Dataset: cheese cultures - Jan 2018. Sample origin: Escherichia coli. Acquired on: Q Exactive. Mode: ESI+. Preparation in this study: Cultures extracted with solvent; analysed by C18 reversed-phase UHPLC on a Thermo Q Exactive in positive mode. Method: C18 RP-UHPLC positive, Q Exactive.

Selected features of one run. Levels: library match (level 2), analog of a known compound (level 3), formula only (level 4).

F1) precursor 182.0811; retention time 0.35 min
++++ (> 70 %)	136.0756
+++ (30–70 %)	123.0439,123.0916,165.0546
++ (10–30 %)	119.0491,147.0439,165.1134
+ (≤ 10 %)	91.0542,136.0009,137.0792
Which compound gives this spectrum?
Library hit: Tyrosine; C9H11NO3; [M+H]+; NC(Cc1ccc(O)cc1)C(=O)O. Isomers are not excluded. Class: Organic acids and derivatives > Carboxylic acids and derivatives.
Fragment ions: 165.0546 = C9H9O3+ loss of NH3; 147.0439 = C9H7O2+ loss of H2O + NH3; 136.0756 = C8H10NO+ loss of CH2O2; 123.0439 = C7H7O2+ loss of C2H5NO; 119.0491 = C8H7O+ loss of CH5NO2; 91.0542 = C7H7+ loss of C2H5NO3

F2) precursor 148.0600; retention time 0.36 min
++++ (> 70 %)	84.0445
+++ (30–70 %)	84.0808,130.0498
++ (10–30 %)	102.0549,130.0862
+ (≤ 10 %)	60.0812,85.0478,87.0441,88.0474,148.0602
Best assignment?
Best structure, with high confidence: glutamic acid, NC(CCC(=O)O)C(=O)O (C5H9NO4, [M+H]+). Likely class: Carboxylic acids and derivatives.
Candidates for C5H9NO4 [M+H]+, with the chance of each: glutamic acid, NC(CCC(=O)O)C(=O)O 97%; not listed 3%
Fragment ions: 148.0602 = C5H10NO4+ (precursor); 130.0498 = C5H8NO3+ loss of H2O; 102.0549 = C4H8NO2+ loss of CH2O2; 87.0441 = C4H7O2+ loss of CH3NO2; 84.0445 = C4H6NO+ loss of CH2O2 + H2O

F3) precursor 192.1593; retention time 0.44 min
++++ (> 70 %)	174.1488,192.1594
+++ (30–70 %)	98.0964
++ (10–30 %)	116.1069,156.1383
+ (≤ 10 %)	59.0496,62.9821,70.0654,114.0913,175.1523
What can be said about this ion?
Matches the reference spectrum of Triisopropanolamine. Formula C9H21NO3, ion [M+H]+, structure CC(O)CN(CC(C)O)CC(C)O.
Fragment ions: 192.1594 = C9H22NO3+ (precursor); 174.1488 = C9H20NO2+ loss of H2O; 156.1383 = C9H18NO+ loss of 2 H2O; 116.1069 = C6H14NO+ loss of C3H8O2; 114.0913 = C6H12NO+ loss of C3H10O2; 98.0964 = C6H12N+ loss of C3H10O3; 59.0496 = C3H7O+

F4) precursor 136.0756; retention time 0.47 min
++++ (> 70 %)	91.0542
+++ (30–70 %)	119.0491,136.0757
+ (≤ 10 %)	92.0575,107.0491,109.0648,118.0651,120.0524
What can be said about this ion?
Composition C8H10NO+; not identified further.
Fragment ions: 136.0757 = C8H10NO+ (precursor); 119.0491 = C8H7O+ loss of NH3; 91.0542 = C7H7+ loss of CH3NO

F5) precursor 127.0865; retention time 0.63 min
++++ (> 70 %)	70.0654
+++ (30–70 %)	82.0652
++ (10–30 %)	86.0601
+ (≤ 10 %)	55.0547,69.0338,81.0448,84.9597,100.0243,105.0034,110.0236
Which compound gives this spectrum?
Composition C6H11N2O+; not identified further. May be an in-source fragment.
Fragment ions: 86.0601 = C4H8NO+ loss of C2H3N; 82.0652 = C5H8N+ loss of CH3NO; 81.0448 = C4H5N2+ loss of C2H6O; 70.0654 = C4H8N+ loss of C2H3NO; 69.0338 = C4H5O+ loss of C2H6N2

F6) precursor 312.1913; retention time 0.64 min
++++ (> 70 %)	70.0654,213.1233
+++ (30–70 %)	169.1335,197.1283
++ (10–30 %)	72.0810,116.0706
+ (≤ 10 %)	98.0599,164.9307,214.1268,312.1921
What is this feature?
Neutral formula C15H25N3O4 ([M+H]+); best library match Val-pro-pro, SMILES C(C)(C)C(N)C(=O)N1CCCC1C(=O)N1CCCC1C(=O)O. Compound class: Organic Polymers > Polypeptides.
Fragment ions: 312.1921 = C15H26N3O4+ (precursor); 213.1233 = C10H17N2O3+ loss of C5H9NO; 197.1283 = C10H17N2O2+; 169.1335 = C9H17N2O+; 116.0706 = C5H10NO2+; 72.0810 = C4H10N+ valine immonium; 70.0654 = C4H8N+ pyrrolinium (proline/pyrrolidine immonium)

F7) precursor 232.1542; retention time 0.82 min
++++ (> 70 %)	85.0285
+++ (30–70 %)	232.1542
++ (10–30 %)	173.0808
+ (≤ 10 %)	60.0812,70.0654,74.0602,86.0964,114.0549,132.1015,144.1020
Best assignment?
[M+H]+ of CAR 4:0, C11H21NO4 (rule-based lipid annotation).
Fragment ions: 232.1542 = C11H22NO4+ (precursor); 173.0808 = C8H13O4+ loss of C3H9N; 114.0549 = C5H8NO2+; 85.0285 = C4H5O2+; 74.0602 = C3H8NO+; 70.0654 = C4H8N+; 60.0812 = C3H10N+

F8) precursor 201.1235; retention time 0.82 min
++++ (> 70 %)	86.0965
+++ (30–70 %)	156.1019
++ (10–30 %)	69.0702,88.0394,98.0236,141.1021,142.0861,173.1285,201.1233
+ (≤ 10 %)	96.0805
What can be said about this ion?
Composition C9H17N2O3+; not identified further.
Fragment ions: 201.1233 = C9H17N2O3+ (precursor); 173.1285 = C8H17N2O2+ loss of CO; 156.1019 = C8H14NO2+ loss of CH3NO; 142.0861 = C7H12NO2+ loss of C2H5NO; 141.1021 = C7H13N2O+ loss of C2H4O2; 98.0236 = C4H4NO2+; 96.0805 = C6H10N+; 88.0394 = C3H6NO2+; 86.0965 = C5H12N+; 69.0702 = C5H9+

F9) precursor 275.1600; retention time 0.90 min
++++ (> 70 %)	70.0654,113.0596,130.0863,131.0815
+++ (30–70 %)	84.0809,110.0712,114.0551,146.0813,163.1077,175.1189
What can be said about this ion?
Likely formula C12H22N2O5 ([M+H]+, ion C12H23N2O5+). Likely class: Carboxylic acids and derivatives.
Candidates for C12H22N2O5 [M+H]+, with the chance of each: COC(=O)C(N)CCCN(O)C(=O)C=C(C)CCO (in silico) 19%; not listed 81%
Fragment ions: 163.1077 = C6H15N2O3+; 146.0813 = C6H12NO3+; 131.0815 = C5H11N2O2+; 130.0863 = C6H12NO2+; 114.0551 = C5H8NO2+; 113.0596 = C6H9O2+; 84.0809 = C5H10N+; 70.0654 = C4H8N+

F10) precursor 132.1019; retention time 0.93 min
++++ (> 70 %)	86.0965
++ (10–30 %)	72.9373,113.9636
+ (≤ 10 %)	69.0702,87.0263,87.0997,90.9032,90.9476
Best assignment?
Likely formula C6H13NO2 ([M+H]+, ion C6H14NO2+). Likely class: Carboxylic acids and derivatives.
Candidates for C6H13NO2 [M+H]+, with the chance of each: Isoleucine, CCC(C)C(N)C(=O)O 30%; Leucine, CC(C)CC(N)C(=O)O 6%; not listed 64%
Fragment ions: 86.0965 = C5H12N+ loss of CH2O2

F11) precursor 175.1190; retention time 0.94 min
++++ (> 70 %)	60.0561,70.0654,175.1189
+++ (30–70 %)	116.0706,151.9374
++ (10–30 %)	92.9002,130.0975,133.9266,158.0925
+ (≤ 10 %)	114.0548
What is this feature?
Tentative: Arginine (C6H14N4O2, [M+H]+), N=C(N)NCCCC(N)C(=O)O, or a close isomer. Class: Organic acids and derivatives / Carboxylic acids and derivatives.
Fragment ions: 175.1189 = C6H15N4O2+ (precursor); 158.0925 = C6H12N3O2+ loss of NH3; 130.0975 = C5H12N3O+ loss of CH3NO; 116.0706 = C5H10NO2+ loss of CH5N3; 70.0654 = C4H8N+

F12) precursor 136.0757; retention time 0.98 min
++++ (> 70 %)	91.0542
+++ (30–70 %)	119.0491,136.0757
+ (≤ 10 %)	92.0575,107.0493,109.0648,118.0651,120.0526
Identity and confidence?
Composition C8H10NO+; not identified further.
Fragment ions: 136.0757 = C8H10NO+ (precursor); 119.0491 = C8H7O+ loss of NH3; 118.0651 = C8H8N+ loss of H2O; 91.0542 = C7H7+ loss of CH3NO

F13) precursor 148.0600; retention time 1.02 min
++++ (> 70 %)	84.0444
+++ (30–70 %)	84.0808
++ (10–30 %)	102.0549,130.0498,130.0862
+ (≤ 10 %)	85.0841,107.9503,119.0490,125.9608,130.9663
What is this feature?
[M+H]+ of C5H9NO4. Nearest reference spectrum glutamic acid, C(N)(CCC(=O)O)C(=O)O; the fit is partial, so an isomer is as likely. (Organic acids and derivatives / Carboxylic acids and derivatives).
Fragment ions: 130.0498 = C5H8NO3+ loss of H2O; 102.0549 = C4H8NO2+ loss of CH2O2; 84.0444 = C4H6NO+ loss of CH2O2 + H2O

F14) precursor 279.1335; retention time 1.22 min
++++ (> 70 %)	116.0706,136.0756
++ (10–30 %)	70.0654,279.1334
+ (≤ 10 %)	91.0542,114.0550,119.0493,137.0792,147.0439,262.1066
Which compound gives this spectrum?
[M+H]+, C14H18N2O4, NC(Cc1ccc(O)cc1)C(=O)N1CCCC1C(=O)O, tyrosyl-proline [level 2] Stereochemistry is not determined. Belongs to Organic acids and derivatives > Carboxylic acids and derivatives.
Fragment ions: 279.1334 = C14H19N2O4+ (precursor); 262.1066 = C14H16NO4+ loss of NH3; 147.0439 = C9H7O2+; 136.0756 = C8H10NO+ tyrosine immonium; 119.0493 = C8H7O+; 116.0706 = C5H10NO2+; 114.0550 = C5H8NO2+; 91.0542 = C7H7+ benzyl/tropylium; 70.0654 = C4H8N+ pyrrolinium (proline/pyrrolidine immonium)

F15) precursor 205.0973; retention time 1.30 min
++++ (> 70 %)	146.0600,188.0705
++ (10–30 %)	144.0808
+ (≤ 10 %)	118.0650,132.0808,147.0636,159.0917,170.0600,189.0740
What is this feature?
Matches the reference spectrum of Tryptophan. Formula C11H12N2O2, ion [M+H]+, structure NC(Cc1c[nH]c2ccccc12)C(=O)O. The spectrum does not separate it from O=C(O)CNCc1c[nH]c2ccccc12. Compound class: Organoheterocyclic compounds > Indoles and derivatives.
Fragment ions: 188.0705 = C11H10NO2+ loss of NH3; 170.0600 = C11H8NO+ loss of H2O + NH3; 159.0917 = C10H11N2+ loss of CH2O2; 146.0600 = C9H8NO+ loss of C2H5NO; 144.0808 = C10H10N+ loss of CH3NO2; 132.0808 = C9H10N+ loss of C2H3NO2; 118.0650 = C8H8N+ loss of C3H5NO2

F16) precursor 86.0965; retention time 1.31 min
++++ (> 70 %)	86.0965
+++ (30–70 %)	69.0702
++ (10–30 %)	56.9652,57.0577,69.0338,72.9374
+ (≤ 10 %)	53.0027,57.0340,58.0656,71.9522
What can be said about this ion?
Composition C5H12N+; not identified further. May be an in-source fragment.
Fragment ions: 86.0965 = C5H12N+ (precursor); 69.0702 = C5H9+ loss of NH3; 58.0656 = C3H8N+ loss of C2H4

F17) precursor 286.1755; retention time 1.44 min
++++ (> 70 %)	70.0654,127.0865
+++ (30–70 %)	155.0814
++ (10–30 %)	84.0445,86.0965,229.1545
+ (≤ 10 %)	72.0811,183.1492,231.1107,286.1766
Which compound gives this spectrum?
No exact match. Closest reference: diprotin A, CCC(C)C(N)C(=O)N1CCCC1C(=O)NC(C(=O)O)C(C)CC ([M+H]+ 342.2387), shifted by -56.0626 (-C4H8). That gives C13H23N3O4 ([M+H]+). The link is tentative.
Fragment ions: 286.1766 = C13H24N3O4+ (precursor); 229.1545 = C11H21N2O3+ loss of C2H3NO; 183.1492 = C10H19N2O+; 155.0814 = C7H11N2O2+; 127.0865 = C6H11N2O+; 86.0965 = C5H12N+; 84.0445 = C4H6NO+; 72.0811 = C4H10N+; 70.0654 = C4H8N+

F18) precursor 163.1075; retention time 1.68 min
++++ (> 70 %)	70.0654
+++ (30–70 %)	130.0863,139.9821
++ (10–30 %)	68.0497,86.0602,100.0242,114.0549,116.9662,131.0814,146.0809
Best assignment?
Likely formula C6H14N2O3 ([M+H]+, ion C6H15N2O3+). Likely class: Carboxylic acids and derivatives.
Fragment ions: 146.0809 = C6H12NO3+ loss of NH3; 131.0814 = C5H11N2O2+ loss of CH4O; 114.0549 = C5H8NO2+ loss of CH7NO; 86.0602 = C4H8NO+ loss of C2H7NO2; 70.0654 = C4H8N+ loss of C2H7NO3; 68.0497 = C4H6N+ loss of C2H9NO3

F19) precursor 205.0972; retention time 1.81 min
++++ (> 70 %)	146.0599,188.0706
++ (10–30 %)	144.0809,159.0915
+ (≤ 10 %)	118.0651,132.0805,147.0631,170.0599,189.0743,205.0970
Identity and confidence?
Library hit: Tryptophan; C11H12N2O2; [M+H]+; C(N)(Cc1c[nH]c2ccccc12)C(=O)O. Alternative with the same formula: O=C(O)CNCc1c[nH]c2ccccc12. (Organoheterocyclic compounds > Indoles and derivatives).
Fragment ions: 205.0970 = C11H13N2O2+ (precursor); 188.0706 = C11H10NO2+ loss of NH3; 170.0599 = C11H8NO+ loss of H2O + NH3; 159.0915 = C10H11N2+ loss of CH2O2; 146.0599 = C9H8NO+ loss of C2H5NO; 144.0809 = C10H10N+ loss of CH3NO2; 132.0805 = C9H10N+ loss of C2H3NO2; 118.0651 = C8H8N+ loss of C3H5NO2

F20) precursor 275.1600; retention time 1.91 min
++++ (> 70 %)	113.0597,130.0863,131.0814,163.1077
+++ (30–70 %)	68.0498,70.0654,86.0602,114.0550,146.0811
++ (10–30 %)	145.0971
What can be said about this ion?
Likely formula C12H22N2O5 ([M+H]+, ion C12H23N2O5+). Likely class: Carboxylic acids and derivatives.
Candidates for C12H22N2O5 [M+H]+, with the chance of each: COC(=O)C(N)CCCN(O)C(=O)C=C(C)CCO (in silico) 19%; not listed 81%
Fragment ions: 163.1077 = C6H15N2O3+; 146.0811 = C6H12NO3+; 145.0971 = C6H13N2O2+; 131.0814 = C5H11N2O2+; 130.0863 = C6H12NO2+; 114.0550 = C5H8NO2+; 113.0597 = C6H9O2+; 86.0602 = C4H8NO+; 70.0654 = C4H8N+; 68.0498 = C4H6N+

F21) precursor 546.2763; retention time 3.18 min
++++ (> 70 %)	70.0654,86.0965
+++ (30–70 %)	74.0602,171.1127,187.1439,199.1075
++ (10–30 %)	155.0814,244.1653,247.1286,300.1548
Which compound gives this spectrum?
Likely formula C23H39N5O10 ([M+H]+, ion C23H40N5O10+).
Fragment ions: 300.1548 = C13H22N3O5+; 247.1286 = C10H19N2O5+; 244.1653 = C11H22N3O3+; 199.1075 = C9H15N2O3+; 187.1439 = C9H19N2O2+; 171.1127 = C8H15N2O2+; 155.0814 = C7H11N2O2+; 86.0965 = C5H12N+; 74.0602 = C3H8NO+; 70.0654 = C4H8N+

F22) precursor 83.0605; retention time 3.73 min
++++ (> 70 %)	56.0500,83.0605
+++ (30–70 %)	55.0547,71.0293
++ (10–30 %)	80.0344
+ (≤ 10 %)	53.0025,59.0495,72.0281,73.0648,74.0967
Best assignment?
Likely formula C4H6N2 ([M+H]+, ion C4H7N2+).
Candidates for C4H6N2 [M+H]+, with the chance of each: Fomepizole, Cc1cn[nH]c1 48%; 4-methylimidazole, Cc1cnc[nH]1 6%; not listed 46%
Fragment ions: 83.0605 = C4H7N2+ (precursor); 56.0500 = C3H6N+ loss of HCN

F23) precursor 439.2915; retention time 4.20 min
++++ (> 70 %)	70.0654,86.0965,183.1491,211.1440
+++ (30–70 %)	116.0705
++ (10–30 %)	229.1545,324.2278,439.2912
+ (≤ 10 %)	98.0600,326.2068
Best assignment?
Likely formula C22H38N4O5 ([M+H]+, ion C22H39N4O5+). Likely class: Polypeptides.
Candidates for C22H38N4O5 [M+H]+, with the chance of each: CC(C)CC(N)C(=O)N1CCCC1C(=O)N1CCCC1C(=O)NC(CC(C)C)C(=O)O 4%; CCC(C)C(NC(=O)C1CCCN1C(=O)C1CCCN1C(=O)C(N)CC(C)C)C(=O)O (in silico) 4%; CCC(C)C(N)C(=O)N1CCCC1C(=O)N1CCCC1C(=O)NC(C(=O)O)C(C)CC (in silico) 3%; CCC(C)C(N)C(=O)N1CCCC1C(=O)N1CCCC1C(=O)NC(CC(C)C)C(=O)O (in silico) 3%; not listed 86%
Fragment ions: 439.2912 = C22H39N4O5+ (precursor); 326.2068 = C16H28N3O4+; 324.2278 = C17H30N3O3+; 229.1545 = C11H21N2O3+; 211.1440 = C11H19N2O2+; 183.1491 = C10H19N2O+; 116.0705 = C5H10NO2+; 98.0600 = C5H8NO+; 86.0965 = C5H12N+; 70.0654 = C4H8N+

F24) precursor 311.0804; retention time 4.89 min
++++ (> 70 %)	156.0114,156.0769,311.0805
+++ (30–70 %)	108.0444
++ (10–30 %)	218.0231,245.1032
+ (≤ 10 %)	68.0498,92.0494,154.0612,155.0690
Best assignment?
[M+H]+, C12H14N4O4S, COc1cc(NS(=O)(=O)c2ccc(N)cc2)nc(OC)n1, Sulfadimethoxine [level 2] The spectrum does not separate it from Sulfadoxine (COc1ncnc(NS(=O)(=O)c2ccc(N)cc2)c1OC). Class: Benzene and substituted derivatives.
Fragment ions: 311.0805 = C12H15N4O4S+ (precursor); 245.1032 = C12H13N4O2+ loss of H2O2S; 218.0231 = C6H8N3O4S+ loss of C6H7N; 156.0769 = C6H10N3O2+; 156.0114 = C6H6NO2S+; 154.0612 = C6H8N3O2+; 108.0444 = C6H6NO+; 92.0494 = C6H6N+

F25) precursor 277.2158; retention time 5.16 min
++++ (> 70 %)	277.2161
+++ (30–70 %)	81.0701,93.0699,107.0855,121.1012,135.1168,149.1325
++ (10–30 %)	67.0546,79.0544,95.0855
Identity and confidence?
Composition C18H29O2+; not identified further.
Fragment ions: 277.2161 = C18H29O2+ (precursor); 149.1325 = C11H17+; 135.1168 = C10H15+; 121.1012 = C9H13+; 107.0855 = C8H11+; 95.0855 = C7H11+; 93.0699 = C7H9+; 81.0701 = C6H9+; 79.0544 = C6H7+; 67.0546 = C5H7+

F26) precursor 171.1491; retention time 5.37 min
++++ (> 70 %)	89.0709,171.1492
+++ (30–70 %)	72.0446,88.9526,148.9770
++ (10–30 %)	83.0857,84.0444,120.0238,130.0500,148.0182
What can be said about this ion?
Composition C9H19N2O+; not identified further.
Candidates for C9H18N2O [M+H]+, with the chance of each: 3-Cyclohexyl-1,1-dimethylurea, CN(C)C(=O)NC1CCCCC1 37%; not listed 63%
Fragment ions: 171.1492 = C9H19N2O+ (precursor); 89.0709 = C3H9N2O+ loss of C6H10; 84.0444 = C4H6NO+ loss of C5H13N; 83.0857 = C6H11+ loss of C3H8N2O; 72.0446 = C3H6NO+ loss of C6H13N

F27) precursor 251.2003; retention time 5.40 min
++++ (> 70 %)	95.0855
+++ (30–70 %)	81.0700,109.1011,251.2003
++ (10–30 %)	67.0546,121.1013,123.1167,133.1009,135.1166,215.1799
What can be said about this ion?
Composition C16H27O2+; not identified further. Likely class: Fatty Acyls.
Fragment ions: 251.2003 = C16H27O2+ (precursor); 215.1799 = C16H23+ loss of 2 H2O; 135.1166 = C10H15+; 133.1009 = C10H13+; 123.1167 = C9H15+; 121.1013 = C9H13+; 109.1011 = C8H13+; 95.0855 = C7H11+; 81.0700 = C6H9+; 67.0546 = C5H7+

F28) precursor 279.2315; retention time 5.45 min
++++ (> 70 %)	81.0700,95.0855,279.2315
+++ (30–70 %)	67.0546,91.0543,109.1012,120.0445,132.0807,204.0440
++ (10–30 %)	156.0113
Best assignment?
Composition C18H31O2+; not identified further. Likely class: Fatty Acyls.
Fragment ions: 279.2315 = C18H31O2+ (precursor); 109.1012 = C8H13+; 95.0855 = C7H11+; 91.0543 = C7H7+; 81.0700 = C6H9+; 67.0546 = C5H7+

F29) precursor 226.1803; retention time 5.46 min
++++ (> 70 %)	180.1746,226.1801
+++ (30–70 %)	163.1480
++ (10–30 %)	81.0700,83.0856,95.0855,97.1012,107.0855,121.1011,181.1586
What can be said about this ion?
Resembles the [M+H-H2O]+ spectrum of FA 13:1;O2 (m/z 227.1642); the precursor differs by +HN -O. Ion formula C13H24NO2+. Likely change: O replaced by NH (such as acid to amide). The scaffold is a hypothesis.
Fragment ions: 226.1801 = C13H24NO2+ (precursor); 181.1586 = C12H21O+ loss of CH3NO; 180.1746 = C12H22N+ loss of CH2O2; 163.1480 = C12H19+ loss of CH5NO2; 121.1011 = C9H13+; 107.0855 = C8H11+; 97.1012 = C7H13+; 95.0855 = C7H11+; 83.0856 = C6H11+; 81.0700 = C6H9+

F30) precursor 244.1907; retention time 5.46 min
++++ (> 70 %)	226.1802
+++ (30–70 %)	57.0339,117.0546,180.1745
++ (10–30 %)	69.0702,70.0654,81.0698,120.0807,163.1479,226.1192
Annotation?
Likely formula C13H25NO3 ([M+H]+, ion C13H26NO3+).
Fragment ions: 226.1802 = C13H24NO2+ loss of H2O; 180.1745 = C12H22N+ loss of CH2O2 + H2O; 163.1479 = C12H19+ loss of CH7NO3; 120.0807 = C8H10N+; 117.0546 = C5H9O3+; 81.0698 = C6H9+; 70.0654 = C4H8N+; 69.0702 = C5H9+; 57.0339 = C3H5O+

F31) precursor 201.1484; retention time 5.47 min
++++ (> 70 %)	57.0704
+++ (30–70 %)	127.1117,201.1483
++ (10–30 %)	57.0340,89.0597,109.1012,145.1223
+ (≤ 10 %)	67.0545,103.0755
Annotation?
Composition C11H21O3+; not identified further.
Fragment ions: 201.1483 = C11H21O3+ (precursor); 145.1223 = C8H17O2+ loss of C3H4O; 127.1117 = C8H15O+ loss of C3H6O2; 109.1012 = C8H13+ loss of C3H8O3; 103.0755 = C5H11O2+ loss of C6H10O; 67.0545 = C5H7+; 57.0704 = C4H9+; 57.0340 = C3H5O+

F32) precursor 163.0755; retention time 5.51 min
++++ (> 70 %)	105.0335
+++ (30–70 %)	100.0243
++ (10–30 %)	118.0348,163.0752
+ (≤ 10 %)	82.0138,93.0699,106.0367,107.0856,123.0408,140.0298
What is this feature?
Composition C10H11O2+; not identified further.
Candidates, with the chance of each: Benzoylacetone, CC(=O)CC(=O)c1ccccc1 as [M+H]+ 30%; Allyl benzoate, C=CCOC(=O)c1ccccc1 as [M+H]+ 7%; 3-hydroxypropyl benzoate, O=C(OCCCO)c1ccccc1 as [M+H-H2O]+ 5%; 2-hydroxypropyl benzoate, CC(O)COC(=O)c1ccccc1 as [M+H-H2O]+ 4%; not listed 54%
Fragment ions: 163.0752 = C10H11O2+ (precursor); 105.0335 = C7H5O+ loss of C3H6O

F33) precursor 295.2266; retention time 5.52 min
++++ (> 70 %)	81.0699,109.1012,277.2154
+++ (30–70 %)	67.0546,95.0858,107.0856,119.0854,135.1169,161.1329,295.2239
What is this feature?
Composition C18H31O3+; not identified further.
Fragment ions: 295.2239 = C18H31O3+ (precursor); 277.2154 = C18H29O2+ loss of H2O; 161.1329 = C12H17+; 135.1169 = C10H15+; 119.0854 = C9H11+; 109.1012 = C8H13+; 107.0856 = C8H11+; 95.0858 = C7H11+; 81.0699 = C6H9+; 67.0546 = C5H7+

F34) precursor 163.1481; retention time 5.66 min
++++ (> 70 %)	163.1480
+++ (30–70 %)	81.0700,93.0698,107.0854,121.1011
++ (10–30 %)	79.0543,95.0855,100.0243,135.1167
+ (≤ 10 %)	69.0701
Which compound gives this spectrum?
Composition C12H19+; not identified further. May be an in-source fragment.
Fragment ions: 163.1480 = C12H19+ (precursor); 135.1167 = C10H15+ loss of C2H4; 121.1011 = C9H13+ loss of C3H6; 107.0854 = C8H11+ loss of C4H8; 95.0855 = C7H11+ loss of C5H8; 93.0698 = C7H9+ loss of C5H10; 81.0700 = C6H9+ loss of C6H10; 79.0543 = C6H7+ loss of C6H12; 69.0701 = C5H9+ loss of C7H10

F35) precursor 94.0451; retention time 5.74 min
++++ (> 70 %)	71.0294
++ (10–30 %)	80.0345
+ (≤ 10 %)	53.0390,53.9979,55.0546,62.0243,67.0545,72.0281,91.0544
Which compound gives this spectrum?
Not annotated.

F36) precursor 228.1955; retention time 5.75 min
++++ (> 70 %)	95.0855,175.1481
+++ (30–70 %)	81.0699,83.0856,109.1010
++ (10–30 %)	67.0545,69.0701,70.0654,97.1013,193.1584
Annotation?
Composition C13H26NO2+; not identified further. Likely class: Fatty Acyls.
Fragment ions: 193.1584 = C13H21O+ loss of H2O + NH3; 175.1481 = C13H19+ loss of 2 H2O + NH3; 109.1010 = C8H13+; 97.1013 = C7H13+; 95.0855 = C7H11+; 83.0856 = C6H11+; 81.0699 = C6H9+; 70.0654 = C4H8N+; 69.0701 = C5H9+; 67.0545 = C5H7+

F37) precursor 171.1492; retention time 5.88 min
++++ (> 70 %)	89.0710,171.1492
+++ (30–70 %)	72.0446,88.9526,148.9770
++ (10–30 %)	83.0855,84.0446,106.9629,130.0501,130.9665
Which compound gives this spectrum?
Composition C9H19N2O+; not identified further.
Candidates for C9H18N2O [M+H]+, with the chance of each: 3-Cyclohexyl-1,1-dimethylurea, CN(C)C(=O)NC1CCCCC1 37%; not listed 63%
Fragment ions: 171.1492 = C9H19N2O+ (precursor); 89.0710 = C3H9N2O+ loss of C6H10; 84.0446 = C4H6NO+ loss of C5H13N; 83.0855 = C6H11+ loss of C3H8N2O; 72.0446 = C3H6NO+ loss of C6H13N

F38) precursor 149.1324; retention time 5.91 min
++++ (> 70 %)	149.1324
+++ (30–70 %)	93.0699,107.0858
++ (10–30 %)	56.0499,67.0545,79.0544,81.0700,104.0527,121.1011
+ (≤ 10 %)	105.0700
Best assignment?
Composition C11H17+; not identified further.
Fragment ions: 149.1324 = C11H17+ (precursor); 121.1011 = C9H13+ loss of C2H4; 107.0858 = C8H11+ loss of C3H6; 105.0700 = C8H9+ loss of C3H8; 93.0699 = C7H9+ loss of C4H8; 81.0700 = C6H9+ loss of C5H8; 79.0544 = C6H7+ loss of C5H10; 67.0545 = C5H7+ loss of C6H10
